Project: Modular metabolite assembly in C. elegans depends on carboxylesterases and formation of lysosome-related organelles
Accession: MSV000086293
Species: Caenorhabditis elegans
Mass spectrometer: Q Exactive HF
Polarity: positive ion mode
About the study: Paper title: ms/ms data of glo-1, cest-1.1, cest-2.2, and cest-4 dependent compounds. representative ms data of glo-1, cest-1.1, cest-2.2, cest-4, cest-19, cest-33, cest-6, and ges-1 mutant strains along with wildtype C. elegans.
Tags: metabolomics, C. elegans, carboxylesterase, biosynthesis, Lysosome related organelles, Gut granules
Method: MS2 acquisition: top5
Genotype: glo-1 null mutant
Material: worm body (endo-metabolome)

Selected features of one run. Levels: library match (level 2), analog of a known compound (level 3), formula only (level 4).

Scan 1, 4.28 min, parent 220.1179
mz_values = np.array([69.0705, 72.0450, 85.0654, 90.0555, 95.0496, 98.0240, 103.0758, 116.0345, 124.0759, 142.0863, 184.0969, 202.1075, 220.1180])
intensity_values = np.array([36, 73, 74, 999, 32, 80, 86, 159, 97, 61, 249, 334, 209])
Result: C9H18NO5+; most likely C9H17NO5 as [M+H]+. No structure assigned. Confidence 1.00.
Assigned peaks: 72.0450 C3H6NO+; 85.0654 C5H9O+; 90.0555 C3H8NO2+; 98.0240 C4H4NO2+; 103.0758 C5H11O2+; 116.0345 C4H6NO3+; 124.0759 C7H10NO+; 142.0863 C7H12NO2+; 184.0969 C9H14NO3+; 202.1075 C9H16NO4+; 220.1180 C9H18NO5+ (precursor)
Possible structures for C9H17NO5 [M+H]+ (probability): pantothenic acid, CC(C)(CO)C(O)C(=O)NCCC(=O)O, p=43%; none of these, p=57%

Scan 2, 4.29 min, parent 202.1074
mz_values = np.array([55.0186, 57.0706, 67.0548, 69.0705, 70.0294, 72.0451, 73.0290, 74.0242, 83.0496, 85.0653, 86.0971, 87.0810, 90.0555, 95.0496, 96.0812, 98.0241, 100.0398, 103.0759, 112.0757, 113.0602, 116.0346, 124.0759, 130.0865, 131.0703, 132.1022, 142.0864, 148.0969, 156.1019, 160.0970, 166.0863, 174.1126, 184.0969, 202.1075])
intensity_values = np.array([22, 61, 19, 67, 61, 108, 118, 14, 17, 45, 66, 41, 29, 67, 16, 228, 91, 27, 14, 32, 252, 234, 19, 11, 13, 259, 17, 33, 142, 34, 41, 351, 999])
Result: Composition C9H16NO4+; not identified further. Class: Organooxygen compounds. Confidence 1.00.
Assigned peaks: 55.0186 C3H3O+; 57.0706 C4H9+; 67.0548 C5H7+; 69.0705 C5H9+; 70.0294 C3H4NO+; 72.0451 C3H6NO+; 73.0290 C3H5O2+; 74.0242 C2H4NO2+; 83.0496 C5H7O+; 85.0653 C5H9O+; 86.0971 C5H12N+; 87.0810 C5H11O+; 90.0555 C3H8NO2+; 95.0496 C6H7O+; 96.0812 C6H10N+; 98.0241 C4H4NO2+; 100.0398 C4H6NO2+; 103.0759 C5H11O2+; 113.0602 C6H9O2+; 116.0346 C4H6NO3+; 124.0759 C7H10NO+; 130.0865 C6H12NO2+; 142.0864 C7H12NO2+; 148.0969 C6H14NO3+; 156.1019 C8H14NO2+; 160.0970 C7H14NO3+; 166.0863 C9H12NO2+; 174.1126 C8H16NO3+; 184.0969 C9H14NO3+; 202.1075 C9H16NO4+ (precursor)

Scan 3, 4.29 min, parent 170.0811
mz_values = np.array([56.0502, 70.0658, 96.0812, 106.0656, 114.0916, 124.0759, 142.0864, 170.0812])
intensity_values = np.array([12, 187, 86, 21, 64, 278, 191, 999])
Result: Composition C8H12NO3+; not identified further. Confidence 1.00.
Assigned peaks: 56.0502 C3H6N+; 70.0658 C4H8N+; 96.0812 C6H10N+; 106.0656 C7H8N+; 114.0916 C6H12NO+; 124.0759 C7H10NO+; 142.0864 C7H12NO2+; 170.0812 C8H12NO3+ (precursor)
Possible structures for C8H11NO3 [M+H]+ (probability): CC1OC(=O)C2CCCN2C1=O, p=13%; none of these, p=87%

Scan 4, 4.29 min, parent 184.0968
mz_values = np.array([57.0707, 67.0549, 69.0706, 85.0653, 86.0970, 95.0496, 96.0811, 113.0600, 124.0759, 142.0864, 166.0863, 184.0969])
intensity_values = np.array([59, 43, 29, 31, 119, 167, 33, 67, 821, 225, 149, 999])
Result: Composition C9H14NO3+; not identified further. Confidence 1.00.
Assigned peaks: 57.0707 C4H9+; 67.0549 C5H7+; 86.0970 C5H12N+; 95.0496 C6H7O+; 96.0811 C6H10N+; 113.0600 C6H9O2+; 124.0759 C7H10NO+; 142.0864 C7H12NO2+; 166.0863 C9H12NO2+; 184.0969 C9H14NO3+ (precursor)

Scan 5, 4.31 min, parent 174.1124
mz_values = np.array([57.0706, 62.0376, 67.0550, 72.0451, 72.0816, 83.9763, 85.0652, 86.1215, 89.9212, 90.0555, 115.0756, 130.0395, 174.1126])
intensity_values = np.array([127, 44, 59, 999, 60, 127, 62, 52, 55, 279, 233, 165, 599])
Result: C8H16NO3+; most likely C8H15NO3 as [M+H]+. No structure assigned. Confidence 0.98.
Assigned peaks: 57.0706 C4H9+; 67.0550 C5H7+; 72.0451 C3H6NO+; 72.0816 C4H10N+; 85.0652 C5H9O+; 90.0555 C3H8NO2+; 115.0756 C6H11O2+; 174.1126 C8H16NO3+ (precursor)

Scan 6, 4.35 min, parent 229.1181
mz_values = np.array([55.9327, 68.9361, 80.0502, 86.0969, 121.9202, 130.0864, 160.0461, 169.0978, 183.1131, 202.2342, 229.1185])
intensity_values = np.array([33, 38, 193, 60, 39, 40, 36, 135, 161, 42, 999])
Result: C10H17N2O4+; most likely C10H16N2O4 as [M+H]+. No structure assigned. Confidence 0.84.
Assigned peaks: 80.0502 C5H6N+; 86.0969 C5H12N+; 130.0864 C6H12NO2+; 169.0978 C8H13N2O2+; 183.1131 C9H15N2O2+; 229.1185 C10H17N2O4+ (precursor)

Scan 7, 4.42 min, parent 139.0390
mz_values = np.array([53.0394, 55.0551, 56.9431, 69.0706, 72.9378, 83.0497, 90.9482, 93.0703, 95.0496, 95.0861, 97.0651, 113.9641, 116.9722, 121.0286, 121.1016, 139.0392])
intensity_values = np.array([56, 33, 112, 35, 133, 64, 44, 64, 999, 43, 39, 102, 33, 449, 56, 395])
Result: C7H7O3+; most likely C7H6O3 as [M+H]+. No structure assigned. Class: Benzene and substituted derivatives. Confidence 0.99.
Assigned peaks: 53.0394 C4H5+; 83.0497 C5H7O+; 95.0496 C6H7O+; 121.0286 C7H5O2+; 139.0392 C7H7O3+ (precursor)
Possible structures for C7H6O3 [M+H]+ (probability): 4-Hydroxybenzoic acid, O=C(O)c1ccc(O)cc1, p=12%; 3-hydroxybenzoic acid, O=C(O)c1cccc(O)c1, p=5%; none of these, p=83%

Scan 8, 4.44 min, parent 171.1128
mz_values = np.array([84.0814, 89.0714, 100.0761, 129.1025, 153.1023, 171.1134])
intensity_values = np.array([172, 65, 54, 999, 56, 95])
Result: C8H15N2O2+; most likely C8H14N2O2 as [M+H]+. No structure assigned. Class: Carboxylic acids and derivatives. Confidence 0.94.
Assigned peaks: 84.0814 C5H10N+; 89.0714 C3H9N2O+; 100.0761 C5H10NO+; 129.1025 C6H13N2O+; 153.1023 C8H13N2O+; 171.1134 C8H15N2O2+ (precursor)
Possible structures (probability): N-(2-oxoazepan-3-yl)acetamide, CC(=O)NC1CCCCNC1=O as [M+H]+, p=35%; N-[(3R)-1-methyl-2-oxopiperidin-3-yl]acetamide, CC(=O)NC1CCCN(C)C1=O as [M+H]+, p=13%; N-alpha-acetyllysine, CC(=O)NC(CCCCN)C(=O)O as [M+H-H2O]+, p=7%; none of these, p=45%

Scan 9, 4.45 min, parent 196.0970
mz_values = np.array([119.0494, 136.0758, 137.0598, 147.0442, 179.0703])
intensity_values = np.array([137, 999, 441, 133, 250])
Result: C10H13NO3, seen as [M+H]+. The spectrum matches Tyrosine methyl ester, Oc1ccc(CC(N)C(=O)OC)cc1 (MSI level 2). Class: Organic acids and derivatives / Carboxylic acids and derivatives.
Assigned peaks: 119.0494 C8H7O+; 136.0758 C8H10NO+ tyrosine immonium; 137.0598 C8H9O2+; 147.0442 C9H7O2+; 179.0703 C10H11O3+

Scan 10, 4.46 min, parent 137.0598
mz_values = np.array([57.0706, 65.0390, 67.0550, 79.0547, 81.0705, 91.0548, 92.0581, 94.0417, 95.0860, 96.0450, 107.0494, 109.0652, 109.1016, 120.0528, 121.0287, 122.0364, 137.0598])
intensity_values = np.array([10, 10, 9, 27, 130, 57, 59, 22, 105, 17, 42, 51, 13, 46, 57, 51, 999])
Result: Composition C8H9O2+; not identified further. Confidence 1.00.
Assigned peaks: 65.0390 C5H5+; 67.0550 C5H7+; 79.0547 C6H7+; 81.0705 C6H9+; 91.0548 C7H7+; 94.0417 C6H6O+•; 107.0494 C7H7O+; 109.0652 C7H9O+; 121.0287 C7H5O2+; 122.0364 C7H6O2+•; 137.0598 C8H9O2+ (precursor)

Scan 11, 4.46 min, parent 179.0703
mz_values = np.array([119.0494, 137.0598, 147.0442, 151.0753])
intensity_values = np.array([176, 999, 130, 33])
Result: Composition C10H11O3+; not identified further. Confidence 1.00.
Assigned peaks: 119.0494 C8H7O+; 137.0598 C8H9O2+; 147.0442 C9H7O2+
Possible structures for C10H12O4 [M+H-H2O]+ (probability): 4Hydroxy3MEthoxyPhenylPropionic acid, COc1cc(CCC(=O)O)ccc1O, p=28%; COc1ccc(CCC(=O)O)cc1O, p=8%; none of these, p=64%

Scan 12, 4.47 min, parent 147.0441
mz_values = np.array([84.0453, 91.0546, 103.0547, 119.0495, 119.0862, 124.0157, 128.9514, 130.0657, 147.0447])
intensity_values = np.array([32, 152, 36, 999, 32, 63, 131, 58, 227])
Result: Composition C9H7O2+; not identified further. Confidence 1.00.
Assigned peaks: 91.0546 C7H7+; 119.0495 C8H7O+; 147.0447 C9H7O2+ (precursor)

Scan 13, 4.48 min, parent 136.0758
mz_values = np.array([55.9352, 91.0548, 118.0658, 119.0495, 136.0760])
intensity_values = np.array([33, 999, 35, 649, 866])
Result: Composition C8H10NO+; not identified further. Possibly formed in the source. Confidence 1.00.
Assigned peaks: 91.0548 C7H7+; 119.0495 C8H7O+; 136.0760 C8H10NO+ (precursor)

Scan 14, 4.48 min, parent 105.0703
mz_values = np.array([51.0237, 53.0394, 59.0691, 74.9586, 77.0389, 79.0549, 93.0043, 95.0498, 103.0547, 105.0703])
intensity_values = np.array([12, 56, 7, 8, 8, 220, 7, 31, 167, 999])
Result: Composition C8H9+; not identified further. Confidence 1.00.
Assigned peaks: 51.0237 C4H3+; 53.0394 C4H5+; 79.0549 C6H7+; 105.0703 C8H9+ (precursor)

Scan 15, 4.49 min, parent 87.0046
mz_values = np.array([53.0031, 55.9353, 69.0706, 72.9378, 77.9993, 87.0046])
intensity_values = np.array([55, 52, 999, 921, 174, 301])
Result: Not annotated.

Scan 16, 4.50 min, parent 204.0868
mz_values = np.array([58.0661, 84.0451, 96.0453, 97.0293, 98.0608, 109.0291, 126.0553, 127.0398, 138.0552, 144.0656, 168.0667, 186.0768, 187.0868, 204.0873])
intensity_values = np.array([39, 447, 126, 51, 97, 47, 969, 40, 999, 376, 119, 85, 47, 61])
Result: Neutral formula C8H15NO6 ([M+H-H2O]+); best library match N-acetylglucosamine, SMILES CC(=O)NC1C(O)OC(CO)C(O)C1O. (Organic oxygen compounds > Organooxygen compounds).
Assigned peaks: 84.0451 C4H6NO+; 96.0453 C5H6NO+; 97.0293 C5H5O2+; 98.0608 C5H8NO+; 109.0291 C6H5O2+; 126.0553 C6H8NO2+; 127.0398 C6H7O3+; 138.0552 C7H8NO2+; 144.0656 C6H10NO3+; 168.0667 C8H10NO3+; 186.0768 C8H12NO4+; 204.0873 C8H14NO5+ (precursor)

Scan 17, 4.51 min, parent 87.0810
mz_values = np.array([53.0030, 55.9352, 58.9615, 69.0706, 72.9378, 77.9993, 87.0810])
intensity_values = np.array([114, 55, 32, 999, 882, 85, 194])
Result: Composition C5H11O+; not identified further. Confidence 0.92.
Assigned peaks: 69.0706 C5H9+; 87.0810 C5H11O+ (precursor)
Possible structures for C5H10O [M+H]+ (probability): Cyclopentanol, OC1CCCC1, p=18%; 2-methyl-3-buten-2-ol, C=CC(C)(C)O, p=5%; 2-Methyltetrahydrofuran, CC1CCCO1, p=5%; 3-Methyl-3-buten-2-ol, (R)-, C=C(C)C(C)O, p=3%; none of these, p=69%

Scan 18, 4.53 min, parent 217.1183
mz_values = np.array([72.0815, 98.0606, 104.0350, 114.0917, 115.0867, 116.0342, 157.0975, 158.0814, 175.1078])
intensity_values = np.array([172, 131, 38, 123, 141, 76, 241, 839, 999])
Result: C9H17N2O4+; most likely C9H16N2O4 as [M+H]+. No structure assigned. Class: Carboxylic acids and derivatives. Confidence 0.97.
Assigned peaks: 72.0815 C4H10N+; 98.0606 C5H8NO+; 114.0917 C6H12NO+; 115.0867 C5H11N2O+; 116.0342 C4H6NO3+; 157.0975 C7H13N2O2+; 158.0814 C7H12NO3+; 175.1078 C7H15N2O3+
